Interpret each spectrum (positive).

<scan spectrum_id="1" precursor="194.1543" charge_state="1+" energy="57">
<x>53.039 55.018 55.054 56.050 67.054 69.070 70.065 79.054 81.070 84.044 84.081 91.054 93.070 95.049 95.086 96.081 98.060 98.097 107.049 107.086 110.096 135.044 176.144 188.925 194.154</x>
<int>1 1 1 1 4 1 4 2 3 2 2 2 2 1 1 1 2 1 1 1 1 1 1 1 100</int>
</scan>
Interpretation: Fragment formulas: 81.070 C6H9+, 70.065 C4H8N+, 67.054 C5H7+. Ion C12H20NO+, likely [M+H]+ of C12H19NO; structure open. Confidence 0.86. It comes off at 396 s.
Ranked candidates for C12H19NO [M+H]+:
- 15% 1-azatricyclo[7.3.1.05,13]tridecan-2-one, O=C1CCC2CCCC3CCCN1C32
- 6% 4-methyl-9-azatricyclo[7.3.0.03,5]dodecan-8-one, CC1C2CCC(=O)N3CCCC3CC12
- 5% C=CCC1CCCC(=O)N2CCCC12
- 74% none of these

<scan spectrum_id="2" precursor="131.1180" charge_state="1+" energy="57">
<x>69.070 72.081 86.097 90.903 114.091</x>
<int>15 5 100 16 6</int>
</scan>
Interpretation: Fragment formulas: 114.091 C6H12NO+, 86.097 C5H12N+, 72.081 C4H10N+, 69.070 C5H9+. The ion is C6H15N2O+. Likely class: Carboxylic acids and derivatives. Confidence 1.00. It comes off at 400 s.
Ranked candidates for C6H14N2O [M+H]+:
- 15% N-(5-aminopentyl)formamide, NCCCCCNC=O
- 85% none of these

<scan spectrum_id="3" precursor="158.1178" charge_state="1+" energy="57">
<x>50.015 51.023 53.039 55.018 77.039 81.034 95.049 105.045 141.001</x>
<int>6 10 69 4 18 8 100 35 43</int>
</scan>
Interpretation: Assigned ions: 95.049 C6H7O+, 81.034 C5H5O+, 77.039 C6H5+, 55.018 C3H3O+, 53.039 C4H5+, 51.023 C4H3+. The ion is C8H16NO2+. Confidence 0.98. It comes off at 384 s.

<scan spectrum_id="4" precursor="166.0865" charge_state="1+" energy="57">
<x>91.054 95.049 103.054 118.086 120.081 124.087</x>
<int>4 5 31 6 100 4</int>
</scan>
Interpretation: The precursor loses CH2O2 (formic acid (or H2O + CO)) to 120.081. Characteristic ions: 120.081 phenylalanine immonium. Phenylalanine, C9H11NO2, [M+H]+, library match (level 2). SMILES NC(Cc1ccccc1)C(=O)O. (Organic acids and derivatives / Carboxylic acids and derivatives). It comes off at 400 s.

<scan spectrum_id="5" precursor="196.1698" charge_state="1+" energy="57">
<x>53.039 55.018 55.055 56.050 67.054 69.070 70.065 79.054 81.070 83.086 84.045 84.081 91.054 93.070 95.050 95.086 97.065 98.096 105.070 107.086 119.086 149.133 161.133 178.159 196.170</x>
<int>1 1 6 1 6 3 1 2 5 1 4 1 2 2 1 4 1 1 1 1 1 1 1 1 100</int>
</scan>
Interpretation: Fragment formulas: 67.054 C5H7+, 55.055 C4H7+. Ion C12H22NO+, likely [M+H]+ of C12H21NO; structure open. Confidence 0.74. It comes off at 387 s.
Ranked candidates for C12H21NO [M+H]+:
- 16% 5-[(E)-oct-1-enyl]pyrrolidin-2-one, CCCCCCC=CC1CCC(=O)N1
- 84% none of these

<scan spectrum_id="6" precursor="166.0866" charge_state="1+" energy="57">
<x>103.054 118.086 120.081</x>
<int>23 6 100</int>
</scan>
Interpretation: The precursor loses CH2O2 (formic acid (or H2O + CO)) to 120.081. Characteristic ions: 120.081 phenylalanine immonium. [M+H]+, C9H11NO2, NC(Cc1ccccc1)C(=O)O, Phenylalanine [level 2]. Compound class: Organic acids and derivatives > Carboxylic acids and derivatives. It comes off at 395 s.

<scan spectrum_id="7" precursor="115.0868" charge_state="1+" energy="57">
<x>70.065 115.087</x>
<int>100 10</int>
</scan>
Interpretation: The ion is C5H11N2O+. Likely class: Carboxylic acids and derivatives. Confidence 1.00. It comes off at 394 s.
Ranked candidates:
- 34% 3-aminopiperidin-2-one, NC1CCCNC1=O as [M+H]+
- 28% Ornithine, NCCCC(N)C(=O)O as [M+H-H2O]+
- 7% prolinamide, NC(=O)C1CCCN1 as [M+H]+
- 31% none of these

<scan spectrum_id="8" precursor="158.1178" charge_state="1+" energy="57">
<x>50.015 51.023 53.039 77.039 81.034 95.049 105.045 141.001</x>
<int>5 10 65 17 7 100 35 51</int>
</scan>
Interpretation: Fragment formulas: 95.049 C6H7O+, 77.039 C6H5+, 53.039 C4H5+. The ion is C8H16NO2+. Confidence 0.98. It comes off at 390 s.

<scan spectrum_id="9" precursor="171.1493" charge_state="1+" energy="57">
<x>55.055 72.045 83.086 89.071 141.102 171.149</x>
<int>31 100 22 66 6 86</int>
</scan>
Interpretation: Fragment formulas: 89.071 C3H9N2O+, 72.045 C3H6NO+, 55.055 C4H7+. Ion C9H19N2O+, likely [M+H]+ of C9H18N2O; structure open. Confidence 0.89. It comes off at 399 s.
Ranked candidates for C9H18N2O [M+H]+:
- 28% 3-Cyclohexyl-1,1-dimethylurea, CN(C)C(=O)NC1CCCCC1
- 72% none of these

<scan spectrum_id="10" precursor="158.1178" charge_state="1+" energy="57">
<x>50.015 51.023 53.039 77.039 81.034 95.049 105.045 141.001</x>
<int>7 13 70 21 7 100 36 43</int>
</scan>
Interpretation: Fragments: 95.049 C6H7O+, 77.039 C6H5+, 53.039 C4H5+, 51.023 C4H3+. The ion is C8H16NO2+. Confidence 0.98. It comes off at 395 s.

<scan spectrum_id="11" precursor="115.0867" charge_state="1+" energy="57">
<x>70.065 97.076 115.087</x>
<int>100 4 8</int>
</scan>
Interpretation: The ion is C5H11N2O+. Likely class: Carboxylic acids and derivatives. Confidence 1.00. It comes off at 399 s.
Ranked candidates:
- 34% 3-aminopiperidin-2-one, NC1CCCNC1=O as [M+H]+
- 28% Ornithine, NCCCC(N)C(=O)O as [M+H-H2O]+
- 7% prolinamide, NC(=O)C1CCCN1 as [M+H]+
- 31% none of these

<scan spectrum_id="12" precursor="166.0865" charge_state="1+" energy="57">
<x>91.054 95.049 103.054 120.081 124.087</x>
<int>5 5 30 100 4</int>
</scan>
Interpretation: [M+H]+, C9H11NO2, NC(Cc1ccccc1)C(=O)O, Phenylalanine [level 2]. Compound class: Organic acids and derivatives / Carboxylic acids and derivatives. It comes off at 386 s.

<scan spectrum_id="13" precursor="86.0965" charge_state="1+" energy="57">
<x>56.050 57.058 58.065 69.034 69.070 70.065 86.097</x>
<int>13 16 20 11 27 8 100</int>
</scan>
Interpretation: Main product ions: 69.070 C5H9+, 58.065 C3H8N+, 56.050 C3H6N+. The ion is C5H12N+. Confidence 0.95. It comes off at 385 s.

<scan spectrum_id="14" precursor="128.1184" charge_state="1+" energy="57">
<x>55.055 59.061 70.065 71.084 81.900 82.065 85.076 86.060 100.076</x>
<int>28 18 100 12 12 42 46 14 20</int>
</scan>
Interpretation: Fragment formulas: 85.076 C4H9N2+, 82.065 C5H8N+, 70.065 C4H8N+, 59.061 C2H7N2+, 55.055 C4H7+. The ion is C6H14N3+. Confidence 1.00. It comes off at 397 s.

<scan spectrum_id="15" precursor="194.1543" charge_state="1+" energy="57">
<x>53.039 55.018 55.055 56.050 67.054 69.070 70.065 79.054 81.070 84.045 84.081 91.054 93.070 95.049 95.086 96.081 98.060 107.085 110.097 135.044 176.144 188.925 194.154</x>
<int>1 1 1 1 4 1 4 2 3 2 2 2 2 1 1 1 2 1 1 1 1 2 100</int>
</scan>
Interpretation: Fragments: 91.054 C7H7+, 84.045 C4H6NO+, 81.070 C6H9+, 79.054 C6H7+, 70.065 C4H8N+, 67.054 C5H7+. Ion C12H20NO+, likely [M+H]+ of C12H19NO; structure open. Confidence 0.86. It comes off at 386 s.
Ranked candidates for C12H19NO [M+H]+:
- 15% 1-azatricyclo[7.3.1.05,13]tridecan-2-one, O=C1CCC2CCCC3CCCN1C32
- 6% 4-methyl-9-azatricyclo[7.3.0.03,5]dodecan-8-one, CC1C2CCC(=O)N3CCCC3CC12
- 5% C=CCC1CCCC(=O)N2CCCC12
- 74% none of these

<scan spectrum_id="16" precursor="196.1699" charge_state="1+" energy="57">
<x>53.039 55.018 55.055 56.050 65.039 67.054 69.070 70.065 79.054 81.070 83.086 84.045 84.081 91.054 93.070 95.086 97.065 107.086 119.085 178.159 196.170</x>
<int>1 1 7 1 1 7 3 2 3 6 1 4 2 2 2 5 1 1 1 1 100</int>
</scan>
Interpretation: Peaks explained: 67.054 C5H7+, 55.055 C4H7+. Ion C12H22NO+, likely [M+H]+ of C12H21NO; structure open. Confidence 0.75. It comes off at 391 s.
Ranked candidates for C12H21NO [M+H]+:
- 16% 5-[(E)-oct-1-enyl]pyrrolidin-2-one, CCCCCCC=CC1CCC(=O)N1
- 84% none of these

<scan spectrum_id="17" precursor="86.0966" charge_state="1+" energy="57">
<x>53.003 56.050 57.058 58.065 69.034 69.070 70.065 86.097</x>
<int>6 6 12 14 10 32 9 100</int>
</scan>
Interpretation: Fragment formulas: 70.065 C4H8N+, 69.070 C5H9+, 58.065 C3H8N+, 56.050 C3H6N+. The ion is C5H12N+. Confidence 1.00. It comes off at 389 s.

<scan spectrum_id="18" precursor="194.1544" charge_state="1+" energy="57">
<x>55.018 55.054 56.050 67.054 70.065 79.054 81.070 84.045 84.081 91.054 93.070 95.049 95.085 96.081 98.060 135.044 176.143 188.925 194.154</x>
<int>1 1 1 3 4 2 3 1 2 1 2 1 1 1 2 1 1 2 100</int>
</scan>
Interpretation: Fragment formulas: 70.065 C4H8N+, 67.054 C5H7+. Ion C12H20NO+, likely [M+H]+ of C12H19NO; structure open. Confidence 0.86. It comes off at 391 s.
Ranked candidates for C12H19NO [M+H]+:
- 15% 1-azatricyclo[7.3.1.05,13]tridecan-2-one, O=C1CCC2CCCC3CCCN1C32
- 6% 4-methyl-9-azatricyclo[7.3.0.03,5]dodecan-8-one, CC1C2CCC(=O)N3CCCC3CC12
- 5% C=CCC1CCCC(=O)N2CCCC12
- 74% none of these

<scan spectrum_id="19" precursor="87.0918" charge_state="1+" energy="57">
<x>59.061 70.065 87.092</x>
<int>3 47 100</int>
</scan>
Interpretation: Fragment formulas: 70.065 C4H8N+, 59.061 C2H7N2+. Ion C4H11N2+, likely [M+H]+ of C4H10N2; structure open. Confidence 0.95. It comes off at 394 s.
Ranked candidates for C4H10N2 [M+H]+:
- 35% Piperazine, C1CNCCN1
- 20% pyrrolidin-3-amine, NC1CCNC1
- 45% none of these

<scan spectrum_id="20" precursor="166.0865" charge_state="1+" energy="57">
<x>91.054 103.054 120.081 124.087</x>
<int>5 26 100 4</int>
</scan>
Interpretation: Neutral losses: CH2O2 (formic acid (or H2O + CO)) to 120.081, C2H5NO2 (glycine) to 91.054. Diagnostic: 120.081 phenylalanine immonium, 91.054 benzyl/tropylium. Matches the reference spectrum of Phenylalanine. Formula C9H11NO2, ion [M+H]+, structure NC(Cc1ccccc1)C(=O)O. Class: Organic acids and derivatives > Carboxylic acids and derivatives. It comes off at 391 s.

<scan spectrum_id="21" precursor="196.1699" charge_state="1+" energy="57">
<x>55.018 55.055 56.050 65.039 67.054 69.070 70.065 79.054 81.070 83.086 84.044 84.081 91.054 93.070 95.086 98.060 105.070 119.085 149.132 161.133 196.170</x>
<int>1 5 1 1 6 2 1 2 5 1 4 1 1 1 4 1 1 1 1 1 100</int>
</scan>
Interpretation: Fragment formulas: 81.070 C6H9+, 67.054 C5H7+, 55.055 C4H7+. The ion is C12H22NO+. Confidence 1.00. It comes off at 396 s.

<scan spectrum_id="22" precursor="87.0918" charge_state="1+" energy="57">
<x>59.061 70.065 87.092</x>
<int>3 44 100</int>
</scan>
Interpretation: Main product ions: 70.065 C4H8N+, 59.061 C2H7N2+. Ion C4H11N2+, likely [M+H]+ of C4H10N2; structure open. Confidence 0.87. It comes off at 390 s.

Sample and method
Species named by the depositors: Eggerthella lenta
Acquired on: Thermo Q Exactive HF hybrid Orbitrap
This injection: strain: 2243; chromatography: HILIC; ACQUITY UPLC BEH Amide (150 x 2.1mm,1.7um); time: 56; time point: TP4; material: Bacterial culture supernatant
Data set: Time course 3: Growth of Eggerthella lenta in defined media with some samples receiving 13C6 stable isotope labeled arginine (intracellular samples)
